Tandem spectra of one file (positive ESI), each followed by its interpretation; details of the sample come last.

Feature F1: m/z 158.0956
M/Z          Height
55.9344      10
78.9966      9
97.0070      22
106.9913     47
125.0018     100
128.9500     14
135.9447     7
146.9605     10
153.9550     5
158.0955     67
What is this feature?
No annotation. RT 170 s.

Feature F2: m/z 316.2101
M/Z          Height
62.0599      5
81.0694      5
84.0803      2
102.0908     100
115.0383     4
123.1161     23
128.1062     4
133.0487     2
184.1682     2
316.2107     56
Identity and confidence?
Ion C16H30NO5+, likely [M+H]+ of C16H29NO5; structure open. Likely class: Fatty Acyls. Confidence 0.91. RT 193 s.
Candidates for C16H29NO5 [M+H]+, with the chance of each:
  COC(=O)CCC(=O)OCCN1C(C)(C)CC(O)CC1(C)C 0.11
  CC1(C)CC(OC(=O)CCCC(=O)O)CC(C)(C)N1CCO (in silico) 0.03
  COC(=O)CCC(=O)OC1CC(C)(C)N(CCO)C(C)(C)C1 (in silico) 0.03
  not listed 0.83
Peak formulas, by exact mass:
  m/z 62.0599 C2H8NO+
  m/z 81.0694 C6H9+
  m/z 102.0908 C5H12NO+
  m/z 115.0383 C5H7O3+
  m/z 123.1161 C9H15+
  m/z 316.2107 C16H30NO5+ (precursor)

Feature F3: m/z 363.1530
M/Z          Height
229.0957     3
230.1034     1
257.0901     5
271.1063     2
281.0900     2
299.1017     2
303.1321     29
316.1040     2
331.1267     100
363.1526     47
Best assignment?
Ion C18H23N2O6+, likely [M+H]+ of C18H22N2O6; structure open. Confidence 0.98. RT 197 s.
Peak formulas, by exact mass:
  m/z 257.0901 C14H13N2O3+
  m/z 303.1321 C16H19N2O4+ (C2H4O2 lost)
  m/z 331.1267 C17H19N2O5+ (CH4O lost)
  m/z 363.1526 C18H23N2O6+ (precursor)

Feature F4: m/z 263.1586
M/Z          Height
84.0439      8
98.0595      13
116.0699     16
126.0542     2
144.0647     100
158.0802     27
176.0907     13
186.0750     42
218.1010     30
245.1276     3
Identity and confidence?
Ion formula C11H23N2O5+; adduct and structure open. Likely class: Carboxylic acids and derivatives. Confidence 1.00. RT 177 s.
Peak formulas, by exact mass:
  m/z 84.0439 C4H6NO+
  m/z 98.0595 C5H8NO+
  m/z 116.0699 C5H10NO2+
  m/z 144.0647 C6H10NO3+
  m/z 158.0802 C7H12NO3+
  m/z 176.0907 C7H14NO4+ (C4H9NO lost)
  m/z 186.0750 C8H12NO4+ (C3H11NO lost)
  m/z 218.1010 C9H16NO5+ (C2H7N lost)

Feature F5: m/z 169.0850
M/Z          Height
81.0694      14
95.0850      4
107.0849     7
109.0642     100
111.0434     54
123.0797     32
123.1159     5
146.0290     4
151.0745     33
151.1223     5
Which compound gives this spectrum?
Ion formula C9H13O3+; adduct and structure open. Confidence 1.00. RT 190 s.
Candidates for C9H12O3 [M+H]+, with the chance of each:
  3-methyl-2-(3-oxobutyl)-2H-furan-5-one, CC(=O)CCC1OC(=O)C=C1C 0.14
  Epoxyoxophorone, CC1(C)CC(=O)C2OC2(C)C1=O 0.04
  2-(3-oxobutyl)cyclopentane-1,3-dione, CC(=O)CCC1C(=O)CCC1=O 0.03
  CC(=O)CCC1=C(C)COC1=O (in silico) 0.03
  not listed 0.76
Peak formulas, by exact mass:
  m/z 81.0694 C6H9+ (C3H4O3 lost)
  m/z 95.0850 C7H11+ (C2H2O3 lost)
  m/z 107.0849 C8H11+ (CH2O3 lost)
  m/z 109.0642 C7H9O+ (C2H4O2 lost)
  m/z 111.0434 C6H7O2+ (C3H6O lost)
  m/z 123.0797 C8H11O+ (CH2O2 lost)
  m/z 151.0745 C9H11O2+ (H2O lost)

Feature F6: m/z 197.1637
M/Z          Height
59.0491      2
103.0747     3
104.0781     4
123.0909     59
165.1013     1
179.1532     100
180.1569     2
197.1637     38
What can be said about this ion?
Ion formula C11H21N2O+; adduct and structure open. Confidence 1.00. RT 175 s.
Peak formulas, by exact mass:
  m/z 123.0909 C7H11N2+ (C4H10O lost)
  m/z 179.1532 C11H19N2+ (H2O lost)
  m/z 197.1637 C11H21N2O+ (precursor)

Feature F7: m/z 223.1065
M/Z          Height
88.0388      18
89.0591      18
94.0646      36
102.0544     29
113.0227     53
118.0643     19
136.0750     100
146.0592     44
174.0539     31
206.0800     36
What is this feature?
Ion C11H15N2O3+, likely [M+H]+ of C11H14N2O3; structure open. Likely class: Organooxygen compounds. Confidence 0.95. RT 183 s.
Candidates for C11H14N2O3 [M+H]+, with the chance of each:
  methyl 2-amino-4-(2-aminophenyl)-4-oxobutanoate, COC(=O)C(N)CC(=O)c1ccccc1N (in silico) 0.22
  not listed 0.78
Peak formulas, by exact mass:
  m/z 88.0388 C3H6NO2+
  m/z 94.0646 C6H8N+
  m/z 102.0544 C4H8NO2+
  m/z 113.0227 C5H5O3+
  m/z 118.0643 C8H8N+
  m/z 136.0750 C8H10NO+ (C3H5NO2 lost)
  m/z 146.0592 C9H8NO+ (C2H7NO2 lost)
  m/z 174.0539 C10H8NO2+ (CH7NO lost)
  m/z 206.0800 C11H12NO3+ (NH3 lost)

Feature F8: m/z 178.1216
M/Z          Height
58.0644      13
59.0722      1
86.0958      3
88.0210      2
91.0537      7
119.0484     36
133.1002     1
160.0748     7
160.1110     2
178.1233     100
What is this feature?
No annotation. RT 181 s.

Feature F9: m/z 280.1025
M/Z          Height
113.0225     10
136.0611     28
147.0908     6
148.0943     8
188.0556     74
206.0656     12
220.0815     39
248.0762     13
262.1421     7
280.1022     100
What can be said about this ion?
Ion C11H14N5O4+, likely [M+H]+ of C11H13N5O4; structure open. Likely class: Carboxylic acids and derivatives. Confidence 0.95. RT 187 s.
Candidates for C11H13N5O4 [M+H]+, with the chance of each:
  COC(=O)CC(Nc1ncnc2nc[nH]c12)C(=O)OC (in silico) 0.17
  not listed 0.83
Peak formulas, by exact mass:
  m/z 113.0225 C5H5O3+
  m/z 136.0611 C5H6N5+
  m/z 147.0908 C9H11N2+
  m/z 188.0556 C8H6N5O+ (C3H8O3 lost)
  m/z 206.0656 C8H8N5O2+ (C3H6O2 lost)
  m/z 220.0815 C9H10N5O2+ (C2H4O2 lost)
  m/z 248.0762 C10H10N5O3+ (CH4O lost)
  m/z 280.1022 C11H14N5O4+ (precursor)

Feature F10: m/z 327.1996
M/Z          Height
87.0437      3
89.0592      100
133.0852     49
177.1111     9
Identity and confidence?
C14H30O8, seen as [M+H]+; assigned to heptaethylene glycol, OCCOCCOCCOCCOCCOCCOCCO. Likely class: Organooxygen compounds. Confidence 0.98. RT 189 s.
Candidates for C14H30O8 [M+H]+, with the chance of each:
  heptaethylene glycol, OCCOCCOCCOCCOCCOCCOCCO 0.98
  not listed 0.02
Peak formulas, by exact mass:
  m/z 89.0592 C4H9O2+
  m/z 133.0852 C6H13O3+
  m/z 177.1111 C8H17O4+

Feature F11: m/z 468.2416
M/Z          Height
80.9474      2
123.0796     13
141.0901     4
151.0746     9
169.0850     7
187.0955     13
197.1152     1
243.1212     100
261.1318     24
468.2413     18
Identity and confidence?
Formula C20H34O11 ([M+NH4]+), rings plus double bonds: 4. No structure assigned. RT 192 s.
Peak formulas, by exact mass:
  m/z 123.0796 C8H11O+
  m/z 151.0746 C9H11O2+
  m/z 169.0850 C9H13O3+
  m/z 187.0955 C9H15O4+
  m/z 243.1212 C12H19O5+
  m/z 261.1318 C12H21O6+
  m/z 468.2413 C20H38NO11+ (precursor)

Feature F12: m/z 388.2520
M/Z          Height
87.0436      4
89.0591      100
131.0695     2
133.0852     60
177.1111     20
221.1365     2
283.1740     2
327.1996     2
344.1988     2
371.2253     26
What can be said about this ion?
C16H34O9, seen as [M+NH4]+; assigned to Octaethylene glycol, OCCOCCOCCOCCOCCOCCOCCOCCO. Confidence 0.91. RT 197 s.
Candidates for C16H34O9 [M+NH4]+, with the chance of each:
  Octaethylene glycol, OCCOCCOCCOCCOCCOCCOCCOCCO 0.91
  not listed 0.09
Peak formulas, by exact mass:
  m/z 89.0591 C4H9O2+
  m/z 133.0852 C6H13O3+
  m/z 177.1111 C8H17O4+
  m/z 371.2253 C16H35O9+ (NH3 lost)

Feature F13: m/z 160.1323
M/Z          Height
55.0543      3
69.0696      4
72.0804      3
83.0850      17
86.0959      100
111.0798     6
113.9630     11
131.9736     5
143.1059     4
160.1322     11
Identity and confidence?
Ion formula C8H18NO2+; adduct and structure open. Confidence 0.97. RT 186 s.
Peak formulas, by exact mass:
  m/z 69.0696 C5H9+ (C3H9NO2 lost)
  m/z 83.0850 C6H11+ (C2H7NO2 lost)
  m/z 86.0959 C5H12N+ (C3H6O2 lost)
  m/z 111.0798 C7H11O+ (CH7NO lost)
  m/z 160.1322 C8H18NO2+ (precursor)

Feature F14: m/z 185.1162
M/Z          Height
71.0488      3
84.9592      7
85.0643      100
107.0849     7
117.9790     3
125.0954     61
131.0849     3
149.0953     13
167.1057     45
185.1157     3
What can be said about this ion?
Ion formula C10H17O3+; adduct and structure open. Confidence 1.00. RT 187 s.
Peak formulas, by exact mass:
  m/z 85.0643 C5H9O+
  m/z 107.0849 C8H11+ (C2H6O3 lost)
  m/z 125.0954 C8H13O+ (C2H4O2 lost)
  m/z 149.0953 C10H13O+ (2 H2O lost)
  m/z 167.1057 C10H15O2+ (H2O lost)
  m/z 185.1157 C10H17O3+ (precursor)

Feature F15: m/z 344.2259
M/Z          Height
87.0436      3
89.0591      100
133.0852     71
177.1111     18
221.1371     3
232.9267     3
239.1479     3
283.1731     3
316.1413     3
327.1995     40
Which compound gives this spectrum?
C14H30O8, seen as [M+NH4]+; assigned to heptaethylene glycol, OCCOCCOCCOCCOCCOCCOCCO. Confidence 0.96. RT 194 s.
Candidates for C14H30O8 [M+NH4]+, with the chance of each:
  heptaethylene glycol, OCCOCCOCCOCCOCCOCCOCCO 0.96
  not listed 0.04
Peak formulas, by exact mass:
  m/z 89.0591 C4H9O2+
  m/z 133.0852 C6H13O3+
  m/z 177.1111 C8H17O4+
  m/z 327.1995 C14H31O8+ (NH3 lost)

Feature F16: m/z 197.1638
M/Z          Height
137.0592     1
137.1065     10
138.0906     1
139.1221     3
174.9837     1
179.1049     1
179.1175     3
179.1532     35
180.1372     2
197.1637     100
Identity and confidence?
Ion formula C11H21N2O+; adduct and structure open. Confidence 0.99. RT 195 s.
Peak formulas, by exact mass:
  m/z 137.1065 C8H13N2+ (C3H8O lost)
  m/z 139.1221 C8H15N2+ (C3H6O lost)
  m/z 179.1532 C11H19N2+ (H2O lost)
  m/z 180.1372 C11H18NO+ (NH3 lost)
  m/z 197.1637 C11H21N2O+ (precursor)

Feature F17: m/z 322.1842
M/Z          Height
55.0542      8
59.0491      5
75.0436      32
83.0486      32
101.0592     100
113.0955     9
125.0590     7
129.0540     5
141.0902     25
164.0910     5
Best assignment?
Ion C14H28NO7+, likely [M+NH4]+ of C14H24O7; structure open. Confidence 0.97. RT 172 s.
Peak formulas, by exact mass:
  m/z 55.0542 C4H7+
  m/z 59.0491 C3H7O+
  m/z 75.0436 C3H7O2+
  m/z 83.0486 C5H7O+
  m/z 101.0592 C5H9O2+
  m/z 113.0955 C7H13O+
  m/z 125.0590 C7H9O2+
  m/z 129.0540 C6H9O3+
  m/z 141.0902 C8H13O2+
  m/z 164.0910 C6H14NO4+

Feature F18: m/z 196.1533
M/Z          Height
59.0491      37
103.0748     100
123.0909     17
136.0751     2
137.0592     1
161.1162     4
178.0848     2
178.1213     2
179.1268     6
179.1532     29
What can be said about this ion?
Ion C8H22NO4+, likely [M+NH4]+ of C8H18O4; structure open. Likely class: Organooxygen compounds. Confidence 0.99. RT 175 s.
Candidates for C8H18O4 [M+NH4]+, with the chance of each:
  2-(2-(2-ethoxyethoxy)ethoxy)ethanol, COCCOCCOCCOC 0.12
  1-[2-(2-hydroxypropoxy)ethoxy]propan-2-ol, CC(O)COCCOCC(C)O 0.07
  not listed 0.81
Peak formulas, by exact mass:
  m/z 59.0491 C3H7O+
  m/z 103.0748 C5H11O2+ (C3H11NO2 lost)
  m/z 179.1268 C8H19O4+ (NH3 lost)

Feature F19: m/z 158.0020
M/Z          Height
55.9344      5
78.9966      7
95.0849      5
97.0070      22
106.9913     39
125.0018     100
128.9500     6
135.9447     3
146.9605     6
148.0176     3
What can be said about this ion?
No confident match or formula. RT 196 s.

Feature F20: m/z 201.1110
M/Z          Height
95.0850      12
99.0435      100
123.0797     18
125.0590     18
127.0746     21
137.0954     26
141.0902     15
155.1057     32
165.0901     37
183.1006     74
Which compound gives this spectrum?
Ion formula C10H17O4+; adduct and structure open. Confidence 1.00. RT 180 s.
Peak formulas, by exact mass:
  m/z 95.0850 C7H11+
  m/z 99.0435 C5H7O2+
  m/z 123.0797 C8H11O+ (C2H6O3 lost)
  m/z 125.0590 C7H9O2+ (C3H8O2 lost)
  m/z 127.0746 C7H11O2+ (C3H6O2 lost)
  m/z 137.0954 C9H13O+ (CH2O2 + H2O lost)
  m/z 141.0902 C8H13O2+ (C2H4O2 lost)
  m/z 155.1057 C9H15O2+ (CH2O2 lost)
  m/z 165.0901 C10H13O2+ (2 H2O lost)
  m/z 183.1006 C10H15O3+ (H2O lost)

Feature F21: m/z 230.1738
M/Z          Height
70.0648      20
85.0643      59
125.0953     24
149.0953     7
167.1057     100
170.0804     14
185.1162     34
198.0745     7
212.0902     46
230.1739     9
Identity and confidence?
Ion formula C12H24NO3+; adduct and structure open. Confidence 0.99. RT 187 s.
Peak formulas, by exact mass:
  m/z 85.0643 C5H9O+
  m/z 125.0953 C8H13O+
  m/z 149.0953 C10H13O+ (C2H11NO2 lost)
  m/z 167.1057 C10H15O2+ (C2H9NO lost)
  m/z 185.1162 C10H17O3+ (C2H7N lost)
  m/z 230.1739 C12H24NO3+ (precursor)

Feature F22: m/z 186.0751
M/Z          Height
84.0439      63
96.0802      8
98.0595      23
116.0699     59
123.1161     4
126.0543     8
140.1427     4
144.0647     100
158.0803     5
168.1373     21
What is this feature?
Ion formula C8H12NO4+; adduct and structure open. Confidence 1.00. RT 178 s.
Candidates, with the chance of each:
  N2-Acetyl-aminoadipate, CC(=O)NC(CCCC(=O)O)C(=O)O as [M+H-H2O]+ 0.06
  methyl 1-acetyl-5-oxopyrrolidine-2-carboxylate, COC(=O)C1CCC(=O)N1C(C)=O as [M+H]+ 0.04
  not listed 0.90
Peak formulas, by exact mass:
  m/z 84.0439 C4H6NO+
  m/z 96.0802 C6H10N+ (C2H2O4 lost)
  m/z 98.0595 C5H8NO+ (C3H4O3 lost)
  m/z 116.0699 C5H10NO2+ (C3H2O2 lost)
  m/z 126.0543 C6H8NO2+ (C2H4O2 lost)
  m/z 144.0647 C6H10NO3+ (C2H2O lost)
  m/z 158.0803 C7H12NO3+ (CO lost)

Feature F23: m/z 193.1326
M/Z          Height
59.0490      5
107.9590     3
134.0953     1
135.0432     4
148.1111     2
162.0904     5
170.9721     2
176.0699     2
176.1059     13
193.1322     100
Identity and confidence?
Ion formula C11H17N2O+; adduct and structure open. Confidence 0.99. RT 173 s.
Peak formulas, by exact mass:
  m/z 59.0490 C3H7O+
  m/z 134.0953 C9H12N+ (C2H5NO lost)
  m/z 148.1111 C10H14N+ (CH3NO lost)
  m/z 162.0904 C10H12NO+ (CH5N lost)
  m/z 176.1059 C11H14NO+ (NH3 lost)
  m/z 193.1322 C11H17N2O+ (precursor)

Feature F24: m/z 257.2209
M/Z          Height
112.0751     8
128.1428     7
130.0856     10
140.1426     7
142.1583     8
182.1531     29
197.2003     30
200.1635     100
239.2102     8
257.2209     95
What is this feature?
Ion formula probably C14H29N2O2+. Confidence 0.89. RT 196 s.
Peak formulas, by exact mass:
  m/z 112.0751 C6H10NO+
  m/z 128.1428 C8H18N+
  m/z 130.0856 C6H12NO2+
  m/z 140.1426 C9H18N+
  m/z 142.1583 C9H20N+
  m/z 182.1531 C11H20NO+ (C3H9NO lost)
  m/z 197.2003 C12H25N2+ (C2H4O2 lost)
  m/z 200.1635 C11H22NO2+ (C3H7N lost)
  m/z 239.2102 C14H27N2O+ (H2O lost)
  m/z 257.2209 C14H29N2O2+ (precursor)

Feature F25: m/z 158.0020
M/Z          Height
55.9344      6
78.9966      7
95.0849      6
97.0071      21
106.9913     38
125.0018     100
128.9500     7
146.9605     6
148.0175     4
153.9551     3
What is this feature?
No annotation. RT 184 s.

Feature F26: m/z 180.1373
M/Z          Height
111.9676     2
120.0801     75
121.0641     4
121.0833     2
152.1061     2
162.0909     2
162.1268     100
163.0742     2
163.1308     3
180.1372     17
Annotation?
Ion formula C11H18NO+; adduct and structure open. Confidence 1.00. RT 185 s.
Peak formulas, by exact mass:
  m/z 120.0801 C8H10N+ (C3H8O lost)
  m/z 162.1268 C11H16N+ (H2O lost)
  m/z 180.1372 C11H18NO+ (precursor)

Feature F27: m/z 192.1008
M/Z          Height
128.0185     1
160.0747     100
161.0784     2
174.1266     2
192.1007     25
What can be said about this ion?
Ion formula C11H14NO2+; adduct and structure open. Confidence 0.99. RT 180 s.
Peak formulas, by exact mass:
  m/z 160.0747 C10H10NO+ (CH4O lost)
  m/z 192.1007 C11H14NO2+ (precursor)

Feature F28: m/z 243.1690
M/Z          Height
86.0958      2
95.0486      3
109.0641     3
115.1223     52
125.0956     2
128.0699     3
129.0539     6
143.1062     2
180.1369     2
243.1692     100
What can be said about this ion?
Ion formula probably C12H23N2O3+. Confidence 0.79. RT 195 s.
Peak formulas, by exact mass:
  m/z 86.0958 C5H12N+
  m/z 95.0486 C6H7O+
  m/z 109.0641 C7H9O+
  m/z 115.1223 C6H15N2+
  m/z 125.0956 C8H13O+
  m/z 128.0699 C6H10NO2+
  m/z 129.0539 C6H9O3+
  m/z 143.1062 C8H15O2+
  m/z 180.1369 C11H18NO+ (CH5NO2 lost)
  m/z 243.1692 C12H23N2O3+ (precursor)

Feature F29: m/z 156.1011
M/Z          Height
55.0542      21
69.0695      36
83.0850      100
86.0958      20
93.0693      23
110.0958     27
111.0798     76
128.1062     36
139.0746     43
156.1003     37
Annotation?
Ion formula C8H14NO2+; adduct and structure open. Confidence 1.00. RT 177 s.
Peak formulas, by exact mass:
  m/z 55.0542 C4H7+
  m/z 69.0695 C5H9+ (C3H5NO2 lost)
  m/z 83.0850 C6H11+ (C2H3NO2 lost)
  m/z 86.0958 C5H12N+ (C3H2O2 lost)
  m/z 93.0693 C7H9+ (CH5NO2 lost)
  m/z 110.0958 C7H12N+ (CH2O2 lost)
  m/z 111.0798 C7H11O+ (CH3NO lost)
  m/z 128.1062 C7H14NO+ (CO lost)
  m/z 139.0746 C8H11O2+ (NH3 lost)
  m/z 156.1003 C8H14NO2+ (precursor)

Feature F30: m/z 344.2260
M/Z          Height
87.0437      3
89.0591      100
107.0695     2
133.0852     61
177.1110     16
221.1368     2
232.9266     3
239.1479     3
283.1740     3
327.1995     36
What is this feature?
C14H30O8, seen as [M+NH4]+; assigned to heptaethylene glycol, OCCOCCOCCOCCOCCOCCOCCO. Likely class: Organooxygen compounds. Confidence 0.96. RT 171 s.
Candidates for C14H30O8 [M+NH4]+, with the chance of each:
  heptaethylene glycol, OCCOCCOCCOCCOCCOCCOCCO 0.96
  not listed 0.04
Peak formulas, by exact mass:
  m/z 89.0591 C4H9O2+
  m/z 133.0852 C6H13O3+
  m/z 177.1110 C8H17O4+
  m/z 327.1995 C14H31O8+ (NH3 lost)

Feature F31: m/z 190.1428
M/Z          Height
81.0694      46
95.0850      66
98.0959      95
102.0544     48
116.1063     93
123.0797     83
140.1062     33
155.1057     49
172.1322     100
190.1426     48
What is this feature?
Ion C9H20NO3+, likely [M+H]+ of C9H19NO3; structure open. Confidence 0.95. RT 189 s.
Peak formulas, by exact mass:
  m/z 81.0694 C6H9+
  m/z 95.0850 C7H11+ (C2H9NO3 lost)
  m/z 98.0959 C6H12N+ (C3H8O3 lost)
  m/z 102.0544 C4H8NO2+ (C5H12O lost)
  m/z 116.1063 C6H14NO+ (C3H6O2 lost)
  m/z 123.0797 C8H11O+ (CH9NO2 lost)
  m/z 140.1062 C8H14NO+ (CH6O2 lost)
  m/z 155.1057 C9H15O2+ (H2O + NH3 lost)
  m/z 172.1322 C9H18NO2+ (H2O lost)
  m/z 190.1426 C9H20NO3+ (precursor)

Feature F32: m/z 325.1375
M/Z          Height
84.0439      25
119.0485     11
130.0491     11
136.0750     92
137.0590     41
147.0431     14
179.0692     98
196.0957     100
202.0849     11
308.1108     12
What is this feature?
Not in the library, but it fragments like Glutamyltyrosine (NC(CCC(=O)NC(Cc1ccc(O)cc1)C(=O)O)C(=O)O) offset by +14.0157 = +CH2. Likely C15H20N2O6, observed as [M+H]+. Suggests one more CH2 (methylated form or homolog). RT 173 s.
Peak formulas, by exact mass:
  m/z 84.0439 C4H6NO+
  m/z 119.0485 C8H7O+
  m/z 130.0491 C5H8NO3+
  m/z 136.0750 C8H10NO+
  m/z 137.0590 C8H9O2+
  m/z 147.0431 C9H7O2+
  m/z 179.0692 C10H11O3+
  m/z 196.0957 C10H14NO3+
  m/z 202.0849 C12H12NO2+
  m/z 308.1108 C15H18NO6+ (NH3 lost)

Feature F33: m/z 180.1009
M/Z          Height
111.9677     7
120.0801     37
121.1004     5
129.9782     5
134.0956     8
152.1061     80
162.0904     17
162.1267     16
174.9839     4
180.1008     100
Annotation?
Ion formula C10H14NO2+; adduct and structure open. Confidence 1.00. RT 195 s.
Peak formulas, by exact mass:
  m/z 120.0801 C8H10N+ (C2H4O2 lost)
  m/z 121.1004 C9H13+ (CHNO2 lost)
  m/z 134.0956 C9H12N+ (CH2O2 lost)
  m/z 152.1061 C9H14NO+ (CO lost)
  m/z 162.0904 C10H12NO+ (H2O lost)
  m/z 180.1008 C10H14NO2+ (precursor)

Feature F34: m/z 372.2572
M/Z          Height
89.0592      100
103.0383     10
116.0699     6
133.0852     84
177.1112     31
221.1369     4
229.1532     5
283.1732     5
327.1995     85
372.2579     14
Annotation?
Ion C16H38NO8+, likely [M+NH4]+ of C16H34O8; structure open. Likely class: Organooxygen compounds. Confidence 0.94. RT 189 s.
Candidates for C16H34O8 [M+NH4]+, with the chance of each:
  CCOCCOCCOCCOCCOCCOCCOCCO 0.20
  not listed 0.80
Peak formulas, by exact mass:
  m/z 89.0592 C4H9O2+
  m/z 103.0383 C4H7O3+
  m/z 133.0852 C6H13O3+
  m/z 177.1112 C8H17O4+
  m/z 283.1732 C12H27O7+ (C4H11NO lost)
  m/z 327.1995 C14H31O8+ (C2H7N lost)
  m/z 372.2579 C16H38NO8+ (precursor)

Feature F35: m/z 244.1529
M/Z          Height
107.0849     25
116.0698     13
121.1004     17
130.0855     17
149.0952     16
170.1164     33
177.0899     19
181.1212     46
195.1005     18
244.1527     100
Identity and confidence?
Ion formula C12H22NO4+; adduct and structure open. Confidence 0.99. RT 177 s.
Peak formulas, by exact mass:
  m/z 107.0849 C8H11+
  m/z 116.0698 C5H10NO2+
  m/z 121.1004 C9H13+
  m/z 130.0855 C6H12NO2+
  m/z 149.0952 C10H13O+ (C2H9NO3 lost)
  m/z 170.1164 C9H16NO2+ (C3H6O2 lost)
  m/z 177.0899 C11H13O2+ (CH9NO2 lost)
  m/z 181.1212 C11H17O2+ (CH5NO2 lost)
  m/z 195.1005 C11H15O3+ (CH7NO lost)
  m/z 244.1527 C12H22NO4+ (precursor)

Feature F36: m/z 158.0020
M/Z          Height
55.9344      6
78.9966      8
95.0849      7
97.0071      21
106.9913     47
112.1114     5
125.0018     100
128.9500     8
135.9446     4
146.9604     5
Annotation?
No confident match or formula. RT 190 s.

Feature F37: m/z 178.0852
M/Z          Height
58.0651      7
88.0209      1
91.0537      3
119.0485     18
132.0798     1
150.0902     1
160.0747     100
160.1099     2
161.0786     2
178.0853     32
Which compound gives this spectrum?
Ion formula C10H12NO2+; adduct and structure open. Confidence 1.00. RT 193 s.
Candidates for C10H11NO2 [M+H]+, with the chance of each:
  2-oxo-N-(p-tolyl)propanamide, CC(=O)C(=O)Nc1ccc(C)cc1 0.06
  5-Hydroxytryptophol, OCCc1c[nH]c2ccc(O)cc12 0.05
  not listed 0.89
Peak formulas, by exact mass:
  m/z 58.0651 C3H8N+
  m/z 119.0485 C8H7O+ (C2H5NO lost)
  m/z 160.0747 C10H10NO+ (H2O lost)
  m/z 178.0853 C10H12NO2+ (precursor)

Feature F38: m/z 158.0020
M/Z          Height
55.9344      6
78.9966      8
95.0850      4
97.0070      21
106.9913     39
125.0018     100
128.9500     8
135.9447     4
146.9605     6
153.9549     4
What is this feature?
Unassigned. RT 172 s.

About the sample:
Listed for the study as a whole: environmental samples, Synechococcus
Mass spectrometer: Q Exactive Plus
Preparation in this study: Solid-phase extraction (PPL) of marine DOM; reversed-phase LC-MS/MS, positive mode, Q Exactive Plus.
This injection: material: algal extract; method: positive mode MS2, Q Exactive Plus
Dataset: DOM Inter-Laboratory-LCMS-2021-Lab030
Accession: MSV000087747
